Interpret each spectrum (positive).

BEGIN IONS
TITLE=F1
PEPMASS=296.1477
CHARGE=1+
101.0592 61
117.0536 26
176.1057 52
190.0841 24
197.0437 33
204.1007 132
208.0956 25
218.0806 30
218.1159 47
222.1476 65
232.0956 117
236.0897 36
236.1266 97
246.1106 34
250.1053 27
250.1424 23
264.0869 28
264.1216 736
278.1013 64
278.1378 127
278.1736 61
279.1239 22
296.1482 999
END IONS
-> Main product ions: 264.1216 C14H18NO4+, 204.1007 C12H14NO2+. C15H22NO5+; most likely C15H21NO5 as [M+H]+. No structure assigned. RT 3.7 min.

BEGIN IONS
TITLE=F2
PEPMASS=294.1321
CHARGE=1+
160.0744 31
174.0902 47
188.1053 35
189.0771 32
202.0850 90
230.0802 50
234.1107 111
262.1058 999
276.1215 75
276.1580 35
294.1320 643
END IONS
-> Fragment formulas: 262.1058 C14H16NO4+, 234.1107 C13H16NO3+. C15H20NO5+; most likely C15H19NO5 as [M+H]+. No structure assigned. RT 3.7 min.

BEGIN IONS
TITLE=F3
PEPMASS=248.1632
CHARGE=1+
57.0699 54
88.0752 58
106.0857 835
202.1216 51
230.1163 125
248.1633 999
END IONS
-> Main product ions: 106.0857 C4H12NO2+, 88.0752 C4H10NO+, 57.0699 C4H9+. Best ion formula, uncertain: C15H22NO2+. RT 3.7 min.

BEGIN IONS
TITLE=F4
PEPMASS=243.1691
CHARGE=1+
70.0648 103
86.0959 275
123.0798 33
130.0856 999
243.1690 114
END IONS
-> Assigned ions: 130.0856 C6H12NO2+, 86.0959 C5H12N+, 70.0648 C4H8N+. C12H23N2O3+; most likely C12H22N2O3 as [M+H]+. No structure assigned. Class: Carboxylic acids and derivatives. RT 3.7 min.

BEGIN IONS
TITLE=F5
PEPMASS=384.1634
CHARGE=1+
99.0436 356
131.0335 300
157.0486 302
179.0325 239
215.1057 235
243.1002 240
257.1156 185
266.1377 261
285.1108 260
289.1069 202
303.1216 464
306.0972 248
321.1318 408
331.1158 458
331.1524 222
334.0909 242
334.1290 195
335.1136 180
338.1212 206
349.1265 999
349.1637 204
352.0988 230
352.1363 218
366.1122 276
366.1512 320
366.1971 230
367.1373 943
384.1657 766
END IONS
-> Unassigned. RT 3.7 min.

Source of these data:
Source given for the study: environmental samples
Extract: PPL solid-phase extraction
Method: laboratory 30
Material: algae extract 15% in marine DOM
Data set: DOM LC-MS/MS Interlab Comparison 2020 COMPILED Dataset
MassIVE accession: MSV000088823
